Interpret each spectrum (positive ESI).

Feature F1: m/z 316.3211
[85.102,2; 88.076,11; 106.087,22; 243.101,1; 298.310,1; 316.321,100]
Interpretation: The ion is C19H42NO2+. (p = 1.00). It comes off at 9.9 min.
Peaks:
- 85.102 C6H13+
- 316.321 C19H42NO2+ (precursor)

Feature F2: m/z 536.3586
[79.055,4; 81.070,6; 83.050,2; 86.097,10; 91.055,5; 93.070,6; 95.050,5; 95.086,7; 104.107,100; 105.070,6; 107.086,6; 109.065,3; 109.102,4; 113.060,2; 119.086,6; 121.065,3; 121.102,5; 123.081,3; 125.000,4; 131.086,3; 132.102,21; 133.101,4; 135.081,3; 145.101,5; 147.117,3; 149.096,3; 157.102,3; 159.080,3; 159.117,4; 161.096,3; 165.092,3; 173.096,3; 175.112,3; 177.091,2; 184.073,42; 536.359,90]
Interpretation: Level 4: C30H50NO7+. It comes off at 9.9 min.
Peaks:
- 81.070 C6H9+
- 86.097 C5H12N+
- 91.055 C7H7+
- 93.070 C7H9+
- 95.050 C6H7O+
- 95.086 C7H11+
- 104.107 C5H14NO+
- 105.070 C8H9+
- 107.086 C8H11+
- 119.086 C9H11+
- 121.102 C9H13+
- 132.102 C6H14NO2+
- 184.073 C9H12O4+•
- 536.359 C30H50NO7+ (precursor)

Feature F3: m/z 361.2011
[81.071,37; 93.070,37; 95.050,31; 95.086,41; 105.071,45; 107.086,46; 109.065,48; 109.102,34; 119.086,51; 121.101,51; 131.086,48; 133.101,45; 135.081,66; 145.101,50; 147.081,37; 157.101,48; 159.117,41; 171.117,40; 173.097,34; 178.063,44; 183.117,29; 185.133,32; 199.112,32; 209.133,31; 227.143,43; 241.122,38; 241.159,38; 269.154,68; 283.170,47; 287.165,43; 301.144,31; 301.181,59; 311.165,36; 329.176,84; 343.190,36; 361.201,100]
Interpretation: The ion is C21H29O5+. (p = 1.00). It comes off at 9.9 min.
Peaks:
- 81.071 C6H9+
- 93.070 C7H9+
- 95.050 C6H7O+
- 95.086 C7H11+
- 105.071 C8H9+
- 107.086 C8H11+
- 109.065 C7H9O+
- 109.102 C8H13+
- 119.086 C9H11+
- 121.101 C9H13+
- 131.086 C10H11+
- 135.081 C9H11O+
- 147.081 C10H11O+
- 157.101 C12H13+
- 159.117 C12H15+
- 171.117 C13H15+ (loss of C8H14O5)
- 173.097 C12H13O+ (loss of C9H16O4)
- 178.063 C10H10O3+•
- 183.117 C14H15+ (loss of C7H14O5)
- 185.133 C14H17+ (loss of C7H12O5)
- 199.112 C14H15O+ (loss of C7H14O4)
- 209.133 C16H17+ (loss of C5H12O5)
- 227.143 C16H19O+ (loss of C5H10O4)
- 241.122 C16H17O2+ (loss of C5H12O3)
- 241.159 C17H21O+ (loss of C4H8O4)
- 269.154 C18H21O2+ (loss of C3H8O3)
- 283.170 C19H23O2+ (loss of C2H6O3)
- 287.165 C18H23O3+ (loss of C3H6O2)
- 301.144 C18H21O4+ (loss of C3H8O)
- 301.181 C19H25O3+ (loss of C2H4O2)
- 311.165 C20H23O3+ (loss of CH6O2)
- 329.176 C20H25O4+ (loss of CH4O)
- 361.201 C21H29O5+ (precursor)

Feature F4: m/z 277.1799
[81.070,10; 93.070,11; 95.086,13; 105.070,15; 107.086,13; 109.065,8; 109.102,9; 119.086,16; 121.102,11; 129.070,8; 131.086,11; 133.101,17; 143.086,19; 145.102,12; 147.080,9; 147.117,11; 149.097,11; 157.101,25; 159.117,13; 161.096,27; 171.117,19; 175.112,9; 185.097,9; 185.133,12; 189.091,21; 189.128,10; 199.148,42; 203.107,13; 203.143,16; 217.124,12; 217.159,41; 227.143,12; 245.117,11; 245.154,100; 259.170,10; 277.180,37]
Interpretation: The ion is C17H25O3+. (p = 1.00). It comes off at 10.1 min.
Peaks:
- 81.070 C6H9+ (loss of C11H16O3)
- 93.070 C7H9+ (loss of C10H16O3)
- 95.086 C7H11+ (loss of C10H14O3)
- 105.070 C8H9+ (loss of C9H16O3)
- 107.086 C8H11+ (loss of C9H14O3)
- 109.065 C7H9O+ (loss of C10H16O2)
- 109.102 C8H13+ (loss of C9H12O3)
- 119.086 C9H11+ (loss of C8H14O3)
- 121.102 C9H13+ (loss of C8H12O3)
- 129.070 C10H9+ (loss of C7H16O3)
- 131.086 C10H11+ (loss of C7H14O3)
- 143.086 C11H11+ (loss of C6H14O3)
- 147.080 C10H11O+ (loss of C7H14O2)
- 147.117 C11H15+ (loss of C6H10O3)
- 149.097 C10H13O+ (loss of C7H12O2)
- 157.101 C12H13+ (loss of C5H12O3)
- 159.117 C12H15+ (loss of C5H10O3)
- 161.096 C11H13O+ (loss of C6H12O2)
- 171.117 C13H15+ (loss of C4H10O3)
- 175.112 C12H15O+ (loss of C5H10O2)
- 185.133 C14H17+ (loss of C3H8O3)
- 189.091 C12H13O2+ (loss of C5H12O)
- 189.128 C13H17O+ (loss of C4H8O2)
- 199.148 C15H19+ (loss of C2H6O3)
- 203.107 C13H15O2+ (loss of C4H10O)
- 203.143 C14H19O+ (loss of C3H6O2)
- 217.124 C14H17O2+ (loss of C3H8O)
- 217.159 C15H21O+ (loss of C2H4O2)
- 227.143 C16H19O+ (loss of CH6O2)
- 245.154 C16H21O2+ (loss of CH4O)
- 259.170 C17H23O2+ (loss of H2O)
- 277.180 C17H25O3+ (precursor)

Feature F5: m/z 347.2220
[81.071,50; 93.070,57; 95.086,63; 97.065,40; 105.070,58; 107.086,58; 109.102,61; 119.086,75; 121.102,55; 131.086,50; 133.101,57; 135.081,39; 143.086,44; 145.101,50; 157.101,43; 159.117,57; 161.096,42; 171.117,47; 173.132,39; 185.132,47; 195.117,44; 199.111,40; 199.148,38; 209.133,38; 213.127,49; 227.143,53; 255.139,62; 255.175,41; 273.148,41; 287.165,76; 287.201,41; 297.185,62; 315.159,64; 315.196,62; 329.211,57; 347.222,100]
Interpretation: The ion is C21H31O4+. (p = 1.00). It comes off at 10.2 min.
Peaks:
- 81.071 C6H9+
- 93.070 C7H9+
- 95.086 C7H11+
- 97.065 C6H9O+
- 105.070 C8H9+
- 107.086 C8H11+
- 109.102 C8H13+
- 119.086 C9H11+
- 121.102 C9H13+
- 131.086 C10H11+
- 135.081 C9H11O+
- 143.086 C11H11+
- 157.101 C12H13+ (loss of C9H18O4)
- 159.117 C12H15+ (loss of C9H16O4)
- 161.096 C11H13O+ (loss of C10H18O3)
- 171.117 C13H15+ (loss of C8H16O4)
- 173.132 C13H17+ (loss of C8H14O4)
- 185.132 C14H17+ (loss of C7H14O4)
- 199.148 C15H19+ (loss of C6H12O4)
- 213.127 C15H17O+ (loss of C6H14O3)
- 227.143 C16H19O+ (loss of C5H12O3)
- 255.175 C18H23O+ (loss of C3H8O3)
- 287.165 C18H23O3+ (loss of C3H8O)
- 297.185 C20H25O2+ (loss of CH6O2)
- 315.196 C20H27O3+ (loss of CH4O)
- 329.211 C21H29O3+ (loss of H2O)
- 347.222 C21H31O4+ (precursor)

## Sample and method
Source given for the study: environmental samples
Acquired on: Q Exactive
Material: seawater dissolved organic matter
Extract: solid-phase extraction, PPL cartridge
Setting: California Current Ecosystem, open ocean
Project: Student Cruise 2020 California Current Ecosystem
